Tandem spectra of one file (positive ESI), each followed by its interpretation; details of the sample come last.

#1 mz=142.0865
55.0182 / 1; 55.0546 / 1; 69.0700 / 1; 70.0653 / 8 [C4H8N+ (loss of C3H4O2)];
72.9371 / 1; 79.0543 / 2 [C6H7+ (loss of CH5NO2)]; 81.0700 / 13 [C6H9+ (loss of CH3NO2)]; 83.0492 / 2 [C5H7O+ (loss of C2H5NO)];
95.0493 / 1; 96.0808 / 7 [C6H10N+ (loss of CH2O2)]; 97.0285 / 1; 97.0648 / 2 [C6H9O+ (loss of CH3NO)];
100.0394 / 1; 111.0442 / 1; 113.9638 / 3; 114.0913 / 1;
120.0236 / 1; 124.0758 / 37 [C7H10NO+ (loss of H2O)]; 125.0234 / 3; 125.0598 / 3 [C7H9O2+ (loss of NH3)];
125.0792 / 2; 131.9743 / 1; 142.0864 / 100 [precursor]
Call: The ion is C7H12NO2+. (p = 0.97). RT = 0.5 min

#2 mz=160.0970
61.0399 / 2; 69.0336 / 8 [C4H5O+ (loss of C3H9NO2)]; 70.0652 / 83 [C4H8N+ (loss of C3H6O3)]; 71.0492 / 70 [C4H7O+ (loss of C3H7NO2)];
72.0525 / 2; 72.0809 / 2; 74.0601 / 2; 83.0492 / 2;
84.0445 / 2; 84.0808 / 5 [C5H10N+ (loss of C2H4O3)]; 87.0441 / 2; 88.0757 / 32 [C4H10NO+ (loss of C3H4O2)];
90.0550 / 7 [C3H8NO2+ (loss of C4H6O)]; 99.0442 / 3 [C5H7O2+ (loss of C2H7NO)]; 100.0758 / 2; 105.0700 / 7;
113.9637 / 7; 114.0551 / 3; 114.0914 / 20 [C6H12NO+ (loss of CH2O2)]; 119.0355 / 2;
131.9744 / 4; 133.0348 / 3; 133.0649 / 3; 142.0863 / 13 [C7H12NO2+ (loss of H2O)];
160.0969 / 100 [precursor]
Call: The ion is C7H14NO3+. (p = 1.00). RT = 0.3 min

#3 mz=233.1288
55.0546 / 6 [C4H7+]; 70.0653 / 100 [C4H8N+]; 74.0601 / 5 [C3H8NO+]; 83.0492 / 11 [C5H7O+];
85.0285 / 3; 85.0649 / 5 [C5H9O+]; 97.0285 / 3; 101.0598 / 27 [C5H9O2+];
109.0649 / 3; 127.0391 / 3; 135.0806 / 3; 137.0598 / 4 [C8H9O2+ (loss of C5H8N2)];
143.0856 / 3; 151.0754 / 5 [C9H11O2+ (loss of C4H6N2)]; 155.0340 / 3; 155.0705 / 3;
170.0965 / 5 [C12H12N+ (loss of CH5NO2)]; 171.0804 / 4 [C12H11O+ (loss of CH6N2O)]; 173.0447 / 3; 179.0704 / 4;
181.0861 / 6; 188.1071 / 9 [C12H14NO+ (loss of CH3NO)]; 197.0810 / 8; 198.0919 / 4 [C13H12NO+ (loss of H2O + NH3)];
199.0964 / 3; 215.1178 / 3; 216.1025 / 5 [C13H14NO2+ (loss of NH3)]; 233.1287 / 34 [precursor]
Call: Best ion formula, uncertain: C13H17N2O2+. (p = 0.89). RT = 0.5 min

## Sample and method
Organism listed for the study: Alternaria
Acquired on: Q Exactive
Material: fungal culture extract
Method: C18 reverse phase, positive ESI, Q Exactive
Time: 3 weeks
Extract: ethyl acetate
Title: Chemical and Genetic Fungal Diversity
Repository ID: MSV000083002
